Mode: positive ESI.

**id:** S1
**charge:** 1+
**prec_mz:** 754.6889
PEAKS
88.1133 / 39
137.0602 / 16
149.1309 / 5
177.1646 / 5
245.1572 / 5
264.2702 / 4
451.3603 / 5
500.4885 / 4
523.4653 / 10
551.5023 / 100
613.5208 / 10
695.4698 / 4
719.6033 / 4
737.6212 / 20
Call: Likely formula C46H88O6 ([M+NH4]+, ion C46H92NO6+). Elutes at 9.1 min.
Assigned peaks: 137.0602 C8H9O2+; 177.1646 C13H21+; 551.5023 C35H67O4+

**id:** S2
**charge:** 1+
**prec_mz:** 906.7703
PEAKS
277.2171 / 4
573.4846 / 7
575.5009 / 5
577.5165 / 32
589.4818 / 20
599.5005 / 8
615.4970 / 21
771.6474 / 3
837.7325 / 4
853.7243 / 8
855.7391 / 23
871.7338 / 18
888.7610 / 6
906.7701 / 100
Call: Best ion formula, uncertain: C55H104NO8+. Elutes at 9.1 min.
Assigned peaks: 277.2171 C18H29O2+; 573.4846 C37H65O4+; 575.5009 C37H67O4+; 577.5165 C37H69O4+; 589.4818 C37H65O5+; 853.7243 C55H97O6+ loss of 2 H2O + NH3; 871.7338 C55H99O7+ loss of H2O + NH3; 888.7610 C55H102NO7+ loss of H2O; 906.7701 precursor

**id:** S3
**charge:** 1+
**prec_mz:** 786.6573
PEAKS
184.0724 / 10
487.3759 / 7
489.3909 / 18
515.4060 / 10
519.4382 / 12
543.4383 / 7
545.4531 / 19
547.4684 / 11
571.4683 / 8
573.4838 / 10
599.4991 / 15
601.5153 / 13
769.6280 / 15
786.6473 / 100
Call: Level 3: TG 46:5 | C49H84O6 | [M+NH4]+. Elutes at 9.2 min.
Assigned peaks: 487.3759 C31H51O4+; 489.3909 C31H53O4+; 519.4382 C33H59O4+; 543.4383 C35H59O4+; 545.4531 C35H61O4+; 601.5153 C39H69O4+ loss of C10H19NO2

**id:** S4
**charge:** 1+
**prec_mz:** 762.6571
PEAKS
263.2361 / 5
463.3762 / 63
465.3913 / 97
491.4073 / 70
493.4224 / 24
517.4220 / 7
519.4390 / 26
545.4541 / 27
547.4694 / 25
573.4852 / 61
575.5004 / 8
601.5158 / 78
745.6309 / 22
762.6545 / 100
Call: Level 3: TG 44:3 | C47H84O6 | [M+NH4]+. Only the total of carbons and double bonds is known. Elutes at 9.3 min.
Assigned peaks: 263.2361 C18H31O+; 463.3762 C29H51O4+; 465.3913 C29H53O4+; 491.4073 C31H55O4+; 493.4224 C31H57O4+; 517.4220 C33H57O4+; 519.4390 C33H59O4+; 545.4541 C35H61O4+; 547.4694 C35H63O4+; 573.4852 C37H65O4+ loss of C10H23NO2; 575.5004 C37H67O4+ loss of C10H21NO2; 601.5158 C39H69O4+ loss of C8H19NO2; 745.6309 C47H85O6+ loss of NH3; 762.6545 precursor

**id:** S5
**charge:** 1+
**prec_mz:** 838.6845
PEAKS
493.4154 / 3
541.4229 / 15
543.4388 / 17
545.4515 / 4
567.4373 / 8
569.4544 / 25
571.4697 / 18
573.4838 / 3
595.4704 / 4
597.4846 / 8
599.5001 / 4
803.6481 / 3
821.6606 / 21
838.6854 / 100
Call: Level 3: TG 50:7 | C53H88O6 | [M+NH4]+. Elutes at 9.3 min.
Assigned peaks: 493.4154 C30H55NO4+•; 541.4229 C35H57O4+; 543.4388 C35H59O4+; 567.4373 C37H59O4+; 569.4544 C37H61O4+; 571.4697 C37H63O4+; 595.4704 C39H63O4+; 597.4846 C39H65O4+; 599.5001 C39H67O4+; 821.6606 C53H89O6+ loss of NH3; 838.6854 precursor

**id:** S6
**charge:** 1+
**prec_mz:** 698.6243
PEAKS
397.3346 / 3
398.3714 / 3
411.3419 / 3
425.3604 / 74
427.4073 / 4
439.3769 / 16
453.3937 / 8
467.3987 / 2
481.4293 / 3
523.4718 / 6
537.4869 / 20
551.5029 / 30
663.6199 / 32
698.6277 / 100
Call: Ion formula C42H84NO6+; adduct and structure open. Class: Glycerolipids. Elutes at 9.3 min.
Assigned peaks: 425.3604 C26H49O4+; 439.3769 C27H51O4+; 453.3937 C28H53O4+; 523.4718 C33H63O4+ loss of C9H21NO2; 537.4869 C34H65O4+ loss of C8H19NO2; 551.5029 C35H67O4+ loss of C7H17NO2; 698.6277 precursor

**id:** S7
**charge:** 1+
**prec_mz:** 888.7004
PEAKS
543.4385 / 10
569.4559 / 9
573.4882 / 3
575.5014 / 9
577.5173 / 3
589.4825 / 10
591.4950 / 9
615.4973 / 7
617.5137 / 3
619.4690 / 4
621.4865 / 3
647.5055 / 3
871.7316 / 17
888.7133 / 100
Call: [M+NH4]+ of TG 54:10, C57H90O6 (rule-based lipid annotation). Elutes at 9.3 min.
Assigned peaks: 543.4385 C35H59O4+; 569.4559 C37H61O4+; 573.4882 C37H65O4+; 575.5014 C37H67O4+; 577.5173 C37H69O4+; 589.4825 C37H65O5+; 591.4950 C37H67O5+; 615.4973 C39H67O5+; 617.5137 C39H69O5+; 619.4690 C41H63O4+; 621.4865 C41H65O4+; 647.5055 C43H67O4+; 888.7133 precursor

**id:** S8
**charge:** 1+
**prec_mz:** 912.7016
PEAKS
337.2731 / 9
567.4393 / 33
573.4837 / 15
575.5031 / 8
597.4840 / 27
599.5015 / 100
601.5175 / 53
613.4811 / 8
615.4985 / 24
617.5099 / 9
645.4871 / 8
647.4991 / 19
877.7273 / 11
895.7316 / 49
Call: Lipid: TG 56:12 (C59H90O6, [M+NH4]+). Elutes at 9.3 min.
Assigned peaks: 337.2731 C21H37O3+; 567.4393 C37H59O4+; 575.5031 C37H67O4+; 597.4840 C39H65O4+; 599.5015 C39H67O4+; 601.5175 C39H69O4+; 613.4811 C39H65O5+; 615.4985 C39H67O5+; 617.5099 C46H65+; 645.4871 C43H65O4+

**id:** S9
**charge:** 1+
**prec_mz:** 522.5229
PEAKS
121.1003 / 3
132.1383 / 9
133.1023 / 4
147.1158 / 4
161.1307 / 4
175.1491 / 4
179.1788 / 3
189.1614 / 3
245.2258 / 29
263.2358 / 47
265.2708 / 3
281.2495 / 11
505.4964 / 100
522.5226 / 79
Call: Ion formula C34H68NO2+; adduct and structure open. Elutes at 9.3 min.
Assigned peaks: 245.2258 C18H29+; 263.2358 C18H31O+; 505.4964 C34H65O2+ loss of NH3; 522.5226 precursor

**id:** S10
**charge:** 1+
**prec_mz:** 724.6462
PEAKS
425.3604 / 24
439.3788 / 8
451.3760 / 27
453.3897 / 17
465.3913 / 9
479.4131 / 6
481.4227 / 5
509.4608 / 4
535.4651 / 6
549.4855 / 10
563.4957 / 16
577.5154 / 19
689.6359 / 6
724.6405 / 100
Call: Ion formula C44H86NO6+; adduct and structure open. Class: Glycerolipids. Elutes at 9.3 min.
Assigned peaks: 425.3604 C26H49O4+; 439.3788 C27H51O4+; 451.3760 C28H51O4+; 465.3913 C29H53O4+; 481.4227 C30H57O4+; 549.4855 C35H65O4+ loss of C9H21NO2; 577.5154 C37H69O4+ loss of C7H17NO2; 689.6359 C44H83NO4+•; 724.6405 precursor

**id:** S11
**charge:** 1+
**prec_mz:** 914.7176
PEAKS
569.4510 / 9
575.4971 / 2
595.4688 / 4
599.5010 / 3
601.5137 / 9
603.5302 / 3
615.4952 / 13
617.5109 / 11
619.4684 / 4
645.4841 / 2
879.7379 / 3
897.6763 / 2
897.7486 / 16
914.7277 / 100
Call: Level 3: TG 56:11 | C59H92O6 | [M+NH4]+. Elutes at 9.4 min.
Assigned peaks: 595.4688 C39H63O4+; 599.5010 C39H67O4+; 615.4952 C39H67O5+; 617.5109 C39H69O5+; 619.4684 C41H63O4+; 645.4841 C43H65O4+; 914.7277 precursor

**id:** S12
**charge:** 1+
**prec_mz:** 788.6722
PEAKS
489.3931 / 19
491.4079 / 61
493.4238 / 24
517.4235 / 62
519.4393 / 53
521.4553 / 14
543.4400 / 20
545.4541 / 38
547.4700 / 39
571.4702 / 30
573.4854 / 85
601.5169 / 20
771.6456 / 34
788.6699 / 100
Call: triacylglycerol; TG 46:4; C49H86O6; [M+NH4]+. Elutes at 9.4 min.
Assigned peaks: 489.3931 C31H53O4+; 491.4079 C31H55O4+; 493.4238 C31H57O4+; 517.4235 C33H57O4+; 519.4393 C33H59O4+; 521.4553 C33H61O4+; 543.4400 C35H59O4+; 545.4541 C35H61O4+; 547.4700 C35H63O4+; 571.4702 C37H63O4+; 573.4854 C37H65O4+; 601.5169 C39H69O4+ loss of C10H21NO2; 771.6456 C49H87O6+ loss of NH3; 788.6699 precursor

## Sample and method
Species: Mus musculus
Genotype: db/db
Material: kidney
Health: diabetic
Enos background: +/+
Data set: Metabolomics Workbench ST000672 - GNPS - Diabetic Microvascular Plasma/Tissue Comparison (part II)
